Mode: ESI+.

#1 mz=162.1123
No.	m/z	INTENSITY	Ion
1	60.081	151	C3H10N+ (C4H6O3 lost)
2	84.045	81	C4H6NO+ (C3H10O2 lost)
3	85.029	45	C4H5O2+ (C3H11NO lost)
4	98.060	151	C5H8NO+ (C2H8O2 lost)
5	102.091	47	C5H12NO+ (C2H4O2 lost)
6	103.039	206	C4H7O3+ (C3H9N lost)
7	116.071	126	C5H10NO2+ (C2H6O lost)
8	130.050	27
9	144.066	52
10	162.113	1000	precursor
Annotation: Ion formula C7H16NO3+; adduct and structure open. Likely class: Organonitrogen compounds. Estimated probability 1.00. Retention time: 51 s.

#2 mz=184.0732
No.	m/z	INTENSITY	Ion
1	60.081	86	C3H10N+ (C2H5O4P lost)
2	86.097	392	C5H12N+ (H3PO4 lost)
3	98.984	13
4	125.000	235	C2H6O4P+ (C3H9N lost)
5	184.073	1000	precursor
Annotation: Ion formula C5H15NO4P+; adduct and structure open. Estimated probability 1.00. Retention time: 51 s.
Candidates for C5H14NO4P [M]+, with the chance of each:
- 0.48 Phosphocholine, C[N+](C)(C)CCOP(=O)([O-])O
- 0.52 other

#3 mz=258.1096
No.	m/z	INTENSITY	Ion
1	86.097	39
2	104.107	1000	C5H14NO+ (C3H7O5P lost)
3	125.000	53	C2H6O4P+ (C6H15NO2 lost)
4	140.068	434
5	141.072	395
6	184.073	58	C5H15NO4P+ (C3H6O2 lost)
7	258.110	270	precursor
Annotation: Ion formula C8H21NO6P+; adduct and structure open. Estimated probability 1.00. Retention time: 51 s.

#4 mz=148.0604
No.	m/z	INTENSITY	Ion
1	56.050	30	C3H6N+ (C2H4O4 lost)
2	84.045	1000	C4H6NO+ (CH2O2 + H2O lost)
3	102.055	325	C4H8NO2+ (CH2O2 lost)
4	130.050	232	C5H8NO3+ (H2O lost)
5	148.061	57	precursor
Annotation: Neutral formula C5H9NO4 ([M+H]+); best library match glutamic acid, SMILES NC(CCC(=O)O)C(=O)O. Isomers are not excluded. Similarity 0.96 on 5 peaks. Retention time: 52 s.

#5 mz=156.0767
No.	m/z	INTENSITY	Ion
1	72.081	139	C4H10N+ (C2N2O2 lost)
2	74.097	116
3	85.076	173	C4H9N2+ (C2HNO2 lost)
4	95.061	63	C5H7N2+ (CH3NO2 lost)
5	110.071	1000	C5H8N3+ (CH2O2 lost)
6	113.035	85	C4H5N2O2+ (C2H5N lost)
7	113.964	62
8	130.063	63
9	132.959	112
10	156.077	175	precursor
Annotation: Ion formula C6H10N3O2+; adduct and structure open. May be an in-source fragment. Estimated probability 1.00. Retention time: 53 s.

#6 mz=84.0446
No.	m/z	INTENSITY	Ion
1	53.003	44	C3HO+ (CH5N lost)
2	56.050	666	C3H6N+ (CO lost)
3	84.045	1000	precursor
Annotation: Ion formula C4H6NO+; adduct and structure open. May be an in-source fragment. Estimated probability 0.99. Retention time: 53 s.

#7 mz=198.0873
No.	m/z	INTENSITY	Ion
1	95.061	44	C5H7N2+ (C3H5NO3 lost)
2	110.071	1000	C5H8N3+ histidine immonium
3	152.082	602	C7H10N3O+ (CH2O2 lost)
4	156.077	581	C6H10N3O2+ (C2H2O lost)
5	180.077	103	C8H10N3O2+ (H2O lost)
6	198.087	274	precursor
Annotation: N-Acetylhistidine, C8H11N3O3, [M+H]+, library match (level 2). SMILES CC(=O)NC(Cc1cnc[nH]1)C(=O)O Isomers are not excluded. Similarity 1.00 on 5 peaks. Retention time: 55 s.

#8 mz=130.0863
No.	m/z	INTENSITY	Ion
1	60.056	114
2	70.066	396	C4H8N+ (C2H4O2 lost)
3	70.942	44
4	71.050	203	C4H7O+ (C2H5NO lost)
5	84.045	450	C4H6NO+ (C2H6O lost)
6	84.081	1000	C5H10N+ (CH2O2 lost)
7	130.086	382	precursor
Annotation: Likely formula C6H11NO2 ([M+H]+, ion C6H12NO2+). Estimated probability 0.73. Retention time: 58 s.

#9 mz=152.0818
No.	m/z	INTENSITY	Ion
1	92.901	150
2	93.045	37
3	109.051	63
4	110.035	180	C4H4N3O+ (C3H6 lost)
5	110.071	1000	C5H8N3+ (C2H2O lost)
6	124.051	49	C5H6N3O+ (C2H4 lost)
7	128.046	185
8	133.927	68
9	135.030	239
Annotation: Ion formula C7H10N3O+; adduct and structure open. May be an in-source fragment. Estimated probability 0.96. Retention time: 59 s.

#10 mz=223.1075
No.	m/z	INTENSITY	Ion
1	88.022	71
2	134.027	245
3	176.071	689	C10H10NO2+ (CH5NO lost)
4	188.071	402	C11H10NO2+ (H2O + NH3 lost)
5	193.097	550	C10H13N2O2+ (CH2O lost)
6	204.946	83
7	204.991	66
8	206.081	892	C11H12NO3+ (NH3 lost)
9	207.032	75
10	223.108	1000	precursor
Annotation: Ion formula C11H15N2O3+; adduct and structure open. Estimated probability 0.98. Retention time: 59 s.

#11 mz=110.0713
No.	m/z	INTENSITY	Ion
1	56.050	111	C3H6N+ (C2H2N2 lost)
2	67.055	73
3	68.058	78
4	83.061	614	C4H7N2+ (HCN lost)
5	86.993	74
6	87.004	147
7	93.045	401	C5H5N2+ (NH3 lost)
8	100.025	75
9	105.003	124
10	110.071	1000	precursor
Annotation: Likely formula C5H7N3 ([M+H]+, ion C5H8N3+). Estimated probability 0.94. Retention time: 60 s.
Candidates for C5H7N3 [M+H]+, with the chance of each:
- 0.15 2-(1H-imidazol-5-yl)ethenamine, NC=Cc1cnc[nH]1
- 0.85 other

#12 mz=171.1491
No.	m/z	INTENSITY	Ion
1	70.066	426	C4H8N+ (C5H11NO lost)
2	100.076	46	C5H10NO+ (C4H9N lost)
3	112.076	1000	C6H10NO+ (C3H9N lost)
4	112.112	73	C7H14N+ (C2H5NO lost)
5	114.091	79	C6H12NO+ (C3H7N lost)
6	171.149	349	precursor
Annotation: Likely formula C9H18N2O ([M+H]+, ion C9H19N2O+). Estimated probability 0.92. Retention time: 63 s.
Candidates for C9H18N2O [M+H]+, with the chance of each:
- 0.40 N-[4-(prop-2-enylamino)butyl]acetamide, C=CCNCCCCNC(C)=O
- 0.03 N-(4-aminobutyl)-3-methylbut-2-enamide, CC(C)=CC(=O)NCCCCN
- 0.57 other

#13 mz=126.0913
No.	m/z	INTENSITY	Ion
1	67.055	294	C5H7+ (C2H5NO lost)
2	71.930	74
3	84.045	183	C4H6NO+ (C3H6 lost)
4	84.081	1000	C5H10N+ (C2H2O lost)
5	84.938	45
6	84.960	52
7	89.940	155
8	102.948	174
9	107.951	304
10	126.091	123	precursor
Annotation: Likely formula C7H11NO ([M+H]+, ion C7H12NO+). Estimated probability 0.93. Retention time: 65 s.
Candidates, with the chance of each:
- 0.07 CCc1nc(C)oc1C as [M+H]+
- 0.05 COC(=O)C1(N)CCCC1 as [M+H-H2O]+
- 0.88 other

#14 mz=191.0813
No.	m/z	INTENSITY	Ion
1	70.066	67	C4H8N+ (C6H3NO2 lost)
2	112.076	129
3	146.060	244	C9H8NO+ (CH3NO lost)
4	148.039	554	C8H6NO2+ (C2H5N lost)
5	155.060	132	C10H7N2+ (2 H2O lost)
6	156.068	60	C10H8N2+•
7	162.055	294	C9H8NO2+ (CH3N lost)
8	173.071	348	C10H9N2O+ (H2O lost)
9	174.055	402	C10H8NO2+ (NH3 lost)
10	191.082	1000	precursor
Annotation: Ion formula C10H11N2O2+; adduct and structure open. Estimated probability 1.00. Retention time: 66 s.

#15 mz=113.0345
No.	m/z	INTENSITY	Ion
1	70.029	390	C3H4NO+ (HNCO lost)
2	71.069	17
3	71.930	28
4	71.941	24
5	72.938	53
6	90.948	18
7	95.024	32	C4H3N2O+ (H2O lost)
8	96.008	235	C4H2NO2+ (NH3 lost)
9	113.035	1000	precursor
Annotation: [M+H]+, C4H4N2O2, O=c1cc[nH]c(=O)[nH]1, Uracil [level 2]. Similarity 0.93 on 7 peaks. Retention time: 67 s.

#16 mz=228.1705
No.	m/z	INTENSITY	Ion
1	70.066	189	C4H8N+ (C7H14N2O2 lost)
2	84.081	52	C5H10N+ (C6H12N2O2 lost)
3	86.060	397	C4H8NO+ (C7H14N2O lost)
4	112.076	305	C6H10NO+ (C5H12N2O lost)
5	114.091	282	C6H12NO+ (C5H10N2O lost)
6	143.118	172	C7H15N2O+ (C4H7NO lost)
7	157.134	435	C8H17N2O+ (C3H5NO lost)
8	169.097	220	C8H13N2O2+ (C3H9N lost)
9	199.144	121	C10H19N2O2+ (CH3N lost)
10	228.171	1000	precursor
Annotation: Ion formula probably C11H22N3O2+. Estimated probability 0.54. Retention time: 70 s.

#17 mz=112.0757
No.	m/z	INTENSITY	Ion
1	67.055	77	C5H7+ (CH3NO lost)
2	70.066	1000	C4H8N+ (C2H2O lost)
3	70.942	316
4	84.045	43	C4H6NO+ (C2H4 lost)
5	88.953	228
6	94.065	81	C6H8N+ (H2O lost)
7	95.024	45
8	112.076	302	precursor
Annotation: Ion formula C6H10NO+; adduct and structure open. Estimated probability 0.96. Retention time: 71 s.
Candidates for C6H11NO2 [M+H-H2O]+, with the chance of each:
- 0.17 vigabatrin, C=CC(N)CCC(=O)O
- 0.83 other

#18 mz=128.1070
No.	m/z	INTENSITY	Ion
1	53.003	40
2	55.935	163
3	60.045	267	C2H6NO+ (C5H8 lost)
4	69.070	737	C5H9+ (C2H5NO lost)
5	72.045	176	C3H6NO+ (C4H8 lost)
6	86.060	58	C4H8NO+ (C3H6 lost)
7	86.097	1000	C5H12N+ (C2H2O lost)
8	100.024	83
9	105.003	69
10	128.107	967	precursor
Annotation: Ion formula C7H14NO+; adduct and structure open. Estimated probability 1.00. Retention time: 71 s.

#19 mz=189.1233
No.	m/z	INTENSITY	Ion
1	70.066	312	C4H8N+ (C4H9NO3 lost)
2	112.076	1000	C6H10NO+ (C2H7NO2 lost)
3	129.102	130	C6H13N2O+ (C2H4O2 lost)
4	130.086	142	C6H12NO2+ (C2H5NO lost)
5	154.086	31
6	162.091	163
7	172.076	53
8	172.097	146	C8H14NO3+ (NH3 lost)
9	172.153	44
10	189.123	352	precursor
Annotation: Likely formula C8H16N2O3 ([M+H]+, ion C8H17N2O3+). Estimated probability 0.95. Retention time: 72 s.
Candidates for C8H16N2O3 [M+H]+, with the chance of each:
- 0.30 CC(=O)NCCCC(N)CC(=O)O
- 0.11 N-alpha-acetyllysine, CC(=O)NC(CCCCN)C(=O)O
- 0.59 other

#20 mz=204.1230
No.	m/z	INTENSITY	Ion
1	60.081	180	C3H10N+ (C6H8O4 lost)
2	85.029	1000	C4H5O2+ (C5H13NO2 lost)
3	126.055	39
4	144.102	33
5	145.050	196	C6H9O4+ (C3H9N lost)
6	204.123	525	precursor
Annotation: Ion formula C9H18NO4+; adduct and structure open. Estimated probability 1.00. Retention time: 72 s.

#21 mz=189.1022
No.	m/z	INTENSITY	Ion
1	70.066	291	C4H8N+ (C7H5NO lost)
2	112.076	1000	C6H10NO+ (C5H3N lost)
3	129.102	122
4	130.086	129
5	160.076	32
6	162.091	165	C10H12NO+ (HCN lost)
7	172.076	55	C11H10NO+ (NH3 lost)
8	172.097	139
9	172.152	46
10	189.102	471	precursor
Annotation: Ion formula C11H13N2O+; adduct and structure open. Estimated probability 0.95. Retention time: 73 s.

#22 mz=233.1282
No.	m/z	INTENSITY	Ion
1	160.076	69	C10H10NO+ (C3H7NO lost)
2	162.055	46	C9H8NO2+ (C4H9N lost)
3	174.055	47	C10H8NO2+ (C3H9N lost)
4	186.091	197	C12H12NO+ (CH5NO lost)
5	188.071	80	C11H10NO2+ (C2H7N lost)
6	188.107	81	C12H14NO+ (CH3NO lost)
7	190.086	184	C11H12NO2+ (C2H5N lost)
8	204.991	38
9	216.102	1000	C13H14NO2+ (NH3 lost)
10	233.128	337	precursor
Annotation: Likely formula C13H16N2O2 ([M+H]+, ion C13H17N2O2+). Estimated probability 0.84. Retention time: 73 s.

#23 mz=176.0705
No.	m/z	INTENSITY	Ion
1	70.066	32
2	84.045	39	C4H6NO+ (C6H4O lost)
3	116.071	34
4	130.086	34
5	134.060	64	C8H8NO+ (C2H2O lost)
6	148.039	96	C8H6NO2+ (C2H4 lost)
7	148.076	160	C9H10NO+ (CO lost)
8	149.079	36
9	158.060	54	C10H8NO+ (H2O lost)
10	176.071	1000	precursor
Annotation: Ion formula C10H10NO2+; adduct and structure open. Estimated probability 0.99. Retention time: 73 s.

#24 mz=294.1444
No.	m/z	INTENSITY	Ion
1	60.045	30	C2H6NO+
2	84.081	177	C5H10N+
3	85.065	26	C5H9O+
4	123.055	88	C6H7N2O+ (C8H13NO3 lost)
5	126.091	100	C7H12NO+ (C7H8N2O3 lost)
6	130.086	206	C6H12NO2+ (C8H8N2O2 lost)
7	154.086	18	C8H12NO2+ (C6H8N2O2 lost)
8	172.097	53	C8H14NO3+ (C6H6N2O lost)
9	252.134	14	C12H18N3O3+ (C2H2O lost)
10	294.145	1000	precursor
Annotation: Likely formula C14H20N3O4 ([M]+, ion C14H20N3O4+). Estimated probability 0.85. Retention time: 75 s.
Candidates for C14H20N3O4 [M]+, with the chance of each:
- 0.16 CC(=O)NC(CCCC[n+]1cccc(C(N)=O)c1)C(=O)O (in silico)
- 0.84 other

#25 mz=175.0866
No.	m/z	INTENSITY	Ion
1	60.056	101
2	70.066	117	C4H8N+ (C6H3NO lost)
3	98.984	56
4	116.071	99
5	130.098	37
6	146.060	98	C9H8NO+ (CH3N lost)
7	148.076	306	C9H10NO+ (HCN lost)
8	157.044	38
9	158.060	145	C10H8NO+ (NH3 lost)
10	175.087	1000	precursor
Annotation: Ion formula C10H11N2O+; adduct and structure open. May be an in-source fragment. Estimated probability 0.92. Retention time: 75 s.

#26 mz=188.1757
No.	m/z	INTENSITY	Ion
1	58.066	99	C3H8N+ (C6H14N2O lost)
2	72.081	57	C4H10N+ (C5H12N2O lost)
3	100.076	32	C5H10NO+ (*CCCN=C(C)O)
4	112.112	68	C7H14N+ (C2H8N2O lost)
5	114.091	268	C6H12NO+ (*CCCCN=C(C)O)
6	128.071	25
7	131.118	72	C6H15N2O+ (*NCCCCN=C(C)O)
8	156.040	33
9	171.149	606	C9H19N2O+ (NH3 lost)
10	188.176	1000	precursor
Annotation: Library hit: N8-Acetylspermidine; C9H21N3O; [M+H]+; CC(O)=NCCCCNCCCN. Retention time: 78 s.

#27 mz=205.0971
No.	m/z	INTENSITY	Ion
1	70.066	95	C4H8N+ (C7H5NO2 lost)
2	128.071	80	C6H10NO2+ (C5H3N lost)
3	134.060	88	C8H8NO+ (C3H5NO lost)
4	160.076	232	C10H10NO+ (CH3NO lost)
5	162.055	500	C9H8NO2+ (C2H5N lost)
6	175.087	122	C10H11N2O+ (CH2O lost)
7	176.071	684	C10H10NO2+ (CH3N lost)
8	187.087	102	C11H11N2O+ (H2O lost)
9	188.071	193	C11H10NO2+ (NH3 lost)
10	205.097	1000	precursor
Annotation: Ion formula C11H13N2O2+; adduct and structure open. Estimated probability 1.00. Retention time: 78 s.

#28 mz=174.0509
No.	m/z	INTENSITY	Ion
1	86.024	110	C3H4NO2+ (C2H4N2O2 lost)
2	113.035	311	C4H5N2O2+ (CH3NO2 lost)
3	114.030	57	C3H4N3O2+ (C2H4O2 lost)
4	131.045	104	C4H7N2O3+ (HNCO lost)
5	132.958	41
6	156.040	1000	C5H6N3O3+ (H2O lost)
7	157.025	42	C5H5N2O4+ (NH3 lost)
8	174.051	105	precursor
Annotation: Ion formula C5H8N3O4+; adduct and structure open. Estimated probability 0.99. Retention time: 79 s.

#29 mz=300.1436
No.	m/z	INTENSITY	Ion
1	85.029	32
2	121.065	1000	C8H9O+ (C6H13NO5 lost)
3	138.091	138	C8H12NO+ (C6H10O5 lost)
4	282.051	59
5	300.144	102	precursor
Annotation: Likely formula C14H21NO6 ([M+H]+, ion C14H22NO6+). Estimated probability 0.99. Retention time: 80 s.
Candidates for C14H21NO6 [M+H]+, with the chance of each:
- 0.15 NCCc1ccc(OC2OC(CO)C(O)C(O)C2O)cc1 (in silico)
- 0.85 other

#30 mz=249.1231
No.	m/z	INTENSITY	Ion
1	86.060	74	C4H8NO+ (C9H9NO2 lost)
2	100.076	32	C5H10NO+ (C8H7NO2 lost)
3	146.060	68	C9H8NO+ (C4H9NO2 lost)
4	150.055	44	C8H8NO2+ (C5H9NO lost)
5	164.071	76	C9H10NO2+ (C4H7NO lost)
6	176.071	115	C10H10NO2+ (C3H7NO lost)
7	188.071	52	C11H10NO2+ (C2H7NO lost)
8	205.097	592	C11H13N2O2+ (C2H4O lost)
9	231.113	228	C13H15N2O2+ (H2O lost)
10	249.123	1000	precursor
Annotation: Likely formula C13H16N2O3 ([M+H]+, ion C13H17N2O3+). Estimated probability 0.84. Retention time: 82 s.

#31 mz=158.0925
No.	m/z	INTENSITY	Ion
1	56.965	14
2	70.066	116	C4H8N+ (C2H4N2O2 lost)
3	111.969	23
4	112.087	354	C5H10N3+ (CH2O2 lost)
5	113.071	15	C5H9N2O+ (CH3NO lost)
6	115.087	20	C5H11N2O+ (HNCO lost)
7	116.071	15	C5H10NO2+ (CH2N2 lost)
8	140.002	11
9	141.066	26	C6H9N2O2+ (NH3 lost)
10	158.093	1000	precursor
Annotation: Likely formula C6H11N3O2 ([M+H]+, ion C6H12N3O2+). Likely class: Carboxylic acids and derivatives. Estimated probability 0.95. Retention time: 88 s.
Candidates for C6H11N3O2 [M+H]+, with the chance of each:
- 0.30 2-amino-5-(cyanoamino)pentanoic acid, N#CNCCCC(N)C(=O)O
- 0.23 NC1=NCCCC(C(=O)O)N1
- 0.04 2-amino-2-(propyliminomethylimino)acetic acid, CCCN=CN=C(N)C(=O)O
- 0.43 other

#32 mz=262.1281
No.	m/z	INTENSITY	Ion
1	60.081	162	C3H10N+
2	85.029	633	C4H5O2+ (C7H15NO4 lost)
3	101.023	45	C4H5O3+ (C7H15NO3 lost)
4	103.039	55	C4H7O3+ (C7H13NO3 lost)
5	144.102	35	C7H14NO2+ (C4H6O4 lost)
6	185.045	25	C8H9O5+ (C3H11NO lost)
7	203.055	101	C8H11O6+ (C3H9N lost)
8	262.128	1000	precursor
Annotation: Lipid CAR 4:1;O2 (C11H19NO6, [M+H]+), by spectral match. The places of the oxygens and of any double bond are not determined. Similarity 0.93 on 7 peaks. Retention time: 89 s.

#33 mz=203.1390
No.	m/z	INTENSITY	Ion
1	70.066	98	C4H8N+ (C5H11NO3 lost)
2	86.097	1000	C5H12N+ (C4H7NO3 lost)
3	100.039	150	C4H6NO2+ (C5H13NO lost)
4	103.123	215	C5H15N2+ (C4H4O3 lost)
5	112.076	114	C6H10NO+ (C3H9NO2 lost)
6	126.091	114	C7H12NO+ (C2H7NO2 lost)
7	168.102	334	C9H14NO2+ (H2O + NH3 lost)
8	185.129	220	C9H17N2O2+ (H2O lost)
9	186.113	149	C9H16NO3+ (NH3 lost)
10	203.139	843	precursor
Annotation: Likely formula C9H18N2O3 ([M+H]+, ion C9H19N2O3+). Estimated probability 0.96. Retention time: 94 s.
Candidates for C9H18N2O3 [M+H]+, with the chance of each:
- 0.19 4-(5-aminopentylamino)-4-oxobutanoic acid, NCCCCCNC(=O)CCC(=O)O (in silico)
- 0.81 other

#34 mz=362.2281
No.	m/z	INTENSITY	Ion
1	70.066	282	C4H8N+
2	112.076	365	C6H10NO+
3	114.091	69	C6H12NO+
4	143.118	77	C7H15N2O+
5	157.134	184	C8H17N2O+
6	171.149	73	C9H19N2O+ (C7H13NO5 lost)
7	206.103	79	C8H16NO5+ (C8H16N2O lost)
8	208.118	55	C8H18NO5+ (C8H14N2O lost)
9	251.160	94	C10H23N2O5+ (C6H9NO lost)
10	362.228	1000	precursor
Annotation: Ion C16H32N3O6+; neutral C16H31N3O6, RDBE 3; structure open. Retention time: 95 s.

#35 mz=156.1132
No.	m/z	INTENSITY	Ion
1	72.081	62	C4H10N+ (C3H4N2O lost)
2	98.060	36
3	102.948	38
4	113.107	1000	C6H13N2+ (HNCO lost)
5	114.091	188	C6H12NO+ (CH2N2 lost)
6	114.103	51	C5H12N3+ (C2H2O lost)
7	115.087	61	C5H11N2O+ (C2H3N lost)
8	132.959	43
9	140.951	35
10	156.113	395	precursor
Annotation: Ion formula C7H14N3O+; adduct and structure open. Estimated probability 0.98. Retention time: 96 s.

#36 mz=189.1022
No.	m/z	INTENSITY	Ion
1	70.066	40	C4H8N+ (C7H5NO lost)
2	98.024	100
3	112.076	132	C6H10NO+ (C5H3N lost)
4	130.086	20
5	144.029	89
6	160.076	48	C10H10NO+ (CH3N lost)
7	162.091	355	C10H12NO+ (HCN lost)
8	172.076	105	C11H10NO+ (NH3 lost)
9	174.079	20
10	189.102	1000	precursor
Annotation: Ion formula C11H13N2O+; adduct and structure open. Estimated probability 0.95. Retention time: 97 s.

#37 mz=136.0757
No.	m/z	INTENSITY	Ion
1	91.054	1000	C7H7+ (CH3NO lost)
2	107.049	32
3	118.065	45	C8H8N+ (H2O lost)
4	119.049	549	C8H7O+ (NH3 lost)
5	136.076	625	precursor
Annotation: Ion formula C8H10NO+; adduct and structure open. May be an in-source fragment. Estimated probability 1.00. Retention time: 105 s.

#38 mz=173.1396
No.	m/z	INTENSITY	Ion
1	57.071	54
2	72.081	64
3	113.107	389	C6H13N2+ (CH4N2O lost)
4	114.091	1000	C6H12NO+ (*CCCCNC(C)=O)
5	115.087	176	C5H11N2O+ (C2H6N2 lost)
6	131.118	81	C6H15N2O+ (CH2N2 lost)
7	156.113	636	C7H14N3O+ (NH3 lost)
8	173.140	933	precursor
Annotation: C7H16N4O, seen as [M+H]+. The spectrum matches Acetylagmatine, CC(=O)NCCCCN=C(N)N (MSI level 2). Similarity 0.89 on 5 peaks. Retention time: 106 s.

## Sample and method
Species: Caenorhabditis elegans
Acquired on: Q Exactive HF
Preparation in this study: Lyophilized worm pellets or media extracted with methanol, dried, resuspended in methanol. Hypersil GOLD C18 UHPLC, water-acetonitrile with formic acid, Q Exactive HF, ESI positive, MS2 top10.
Sample metadata: genotype: wild type; strain: N2 (wild type); material: worm body (endo-metabolome); method: positive mode, MS2 top10
Dataset: Serotonin biosynthesis and metabolism in C. elegans
